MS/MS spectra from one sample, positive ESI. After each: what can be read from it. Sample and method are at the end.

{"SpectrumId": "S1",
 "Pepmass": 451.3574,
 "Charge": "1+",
 "msms": [[187.1481, 999, "C14H19+"], [201.1636, 885, "C15H21+"], [95.0855, 269, "C7H11+"], [121.1011, 215, "C9H13+"], [135.1169, 190, "C10H15+"], [203.1794, 189, "C15H23+"], [81.0700, 189, "C6H9+"], [123.1171, 175, "C9H15+"], [131.0855, 171, "C10H11+"], [189.1634, 170, "C14H21+"], [391.3363, 165, "C29H43+"], [107.0855, 150, "C8H11+"], [261.1847, 149, "C17H25O2+"], [133.1012, 128, "C10H13+"], [149.1329, 125, "C11H17+"], [109.1015, 120, "C8H13+"], [175.1478, 117, "C13H19+"], [67.0547, 114, "C5H7+"], [147.1175, 98, "C11H15+"], [255.2113, 98, "C19H27+"], [93.0700, 94, "C7H9+"], [83.0856, 91, "C6H11+"], [71.0858, 85, "C5H11+"], [105.0699, 81, "C8H9+"], [119.0857, 81, "C9H11+"], [191.1787, 80, "C14H23+"], [209.1177, 80], [161.1329, 77, "C12H17+"], [145.1008, 76, "C11H13+"], [173.1320, 75, "C13H17+"], [239.1790, 73, "C18H23+"], [253.1943, 72, "C19H25+"], [381.9542, 72], [137.1324, 71, "C10H17+"], [205.1939, 71], [57.0703, 70, "C4H9+"]]}
Annotation: Composition C31H47O2+; not identified further. Likely class: Prenol lipids. RT 507 s.

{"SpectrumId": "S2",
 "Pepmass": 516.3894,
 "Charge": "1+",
 "msms": [[123.0804, 999, "C8H11O+"], [481.3528, 605, "C28H49O6+"], [313.2741, 567, "C19H37O3+"], [81.0700, 405, "C6H9+"], [95.0856, 400, "C7H11+"], [243.1225, 392, "C12H19O5+"], [187.0965, 294, "C9H15O4+"], [151.0753, 252, "C9H11O2+"], [141.0910, 221, "C8H13O2+"], [71.0859, 211, "C5H11+"], [57.0704, 160, "C4H9+"], [109.1012, 151, "C8H13+"], [105.0697, 119, "C8H9+"], [79.0545, 105, "C6H7+"], [85.1012, 98, "C6H13+"], [169.0858, 90, "C9H13O3+"], [83.0854, 64, "C6H11+"], [408.7426, 62]]}
Annotation: Composition C28H54NO7+; not identified further. Likely class: Glycerolipids. RT 508 s.

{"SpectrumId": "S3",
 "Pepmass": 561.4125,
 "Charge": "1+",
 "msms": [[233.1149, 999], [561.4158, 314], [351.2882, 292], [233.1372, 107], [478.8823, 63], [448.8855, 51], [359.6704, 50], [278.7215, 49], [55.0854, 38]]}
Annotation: No confident match or formula. RT 508 s.

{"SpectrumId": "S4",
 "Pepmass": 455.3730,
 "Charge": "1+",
 "msms": [[97.1012, 999, "C7H13+"], [455.3705, 867, "C27H51O5+ precursor"], [125.0961, 706, "C8H13O+"], [83.0856, 650, "C6H11+"], [57.0704, 646, "C4H9+"], [71.0858, 607, "C5H11+"], [55.0547, 579, "C4H7+"], [81.0700, 579, "C6H9+"], [95.0855, 576, "C7H11+"], [85.1013, 387, "C6H13+"], [79.0544, 384, "C6H7+"], [107.0854, 312, "C8H11+"], [67.0545, 306, "C5H7+"], [69.0701, 254, "C5H9+"], [109.1013, 242, "C8H13+"], [239.2370, 203, "C16H31O+"], [251.0549, 196], [143.1064, 162, "C8H15O2+"], [123.1167, 155, "C9H15+"], [71.0494, 154, "C4H7O+"], [199.1325, 129, "C11H19O3+"], [269.0648, 123], [313.2744, 114, "C19H37O3+"], [151.0750, 110, "C9H11O2+"], [437.3383, 71], [195.0653, 62], [137.1325, 62, "C10H17+"], [69.0338, 61, "C4H5O+"], [83.0491, 53, "C5H7O+"], [223.0599, 50], [57.0340, 43, "C3H5O+"], [87.0443, 39], [55.0183, 37], [125.1321, 35], [111.1169, 35], [99.1167, 34]]}
Annotation: Best ion formula, uncertain: C27H51O5+. Likely class: Glycerolipids. RT 510 s.

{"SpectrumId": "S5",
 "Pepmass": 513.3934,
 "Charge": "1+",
 "msms": [[203.1793, 999, "C15H23+"], [191.1792, 491, "C14H23+"], [189.1636, 489, "C14H21+"], [95.0855, 163, "C7H11+"], [263.2007, 133, "C17H27O2+"], [119.0855, 94, "C9H11+"], [107.0852, 93, "C8H11+"], [135.1168, 88, "C10H15+"], [109.1011, 87, "C8H13+"], [201.1636, 86, "C15H21+"], [121.1008, 86, "C9H13+"], [133.1013, 85, "C10H13+"], [453.3727, 84, "C31H49O2+"], [147.1166, 83, "C11H15+"], [175.1489, 80, "C13H19+"], [163.1490, 70, "C12H19+"], [513.3984, 64, "C33H53O4+ precursor"], [177.1635, 63, "C13H21+"], [161.1321, 58, "C12H17+"], [393.3503, 52, "C29H45+"], [231.2120, 47], [217.1954, 46, "C16H25+"], [187.1478, 44], [123.1167, 38, "C9H15+"], [367.9381, 36], [321.0921, 34], [91.8701, 32], [346.9915, 31], [69.0706, 31, "C5H9+"], [179.9668, 30], [220.9335, 30], [81.0702, 29, "C6H9+"], [65.9534, 28], [76.9781, 26]]}
Annotation: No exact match. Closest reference: Oleanolic acid 3-acetate, CC(=O)OC1CCC2(C)C(CCC3(C)C2CC=C2C4CC(C)(C)CCC4(C(=O)O)CCC23C)C1(C)C ([M+H]+ 499.3782), shifted by +14.0157 (+CH2). Formula C33H52O4, [M+H]+. Suggests one more CH2 (methylated form or homolog). Treat the relationship as a lead only. RT 524 s.

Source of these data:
Source given for the study: environmental samples
Instrument: Q Exactive
Run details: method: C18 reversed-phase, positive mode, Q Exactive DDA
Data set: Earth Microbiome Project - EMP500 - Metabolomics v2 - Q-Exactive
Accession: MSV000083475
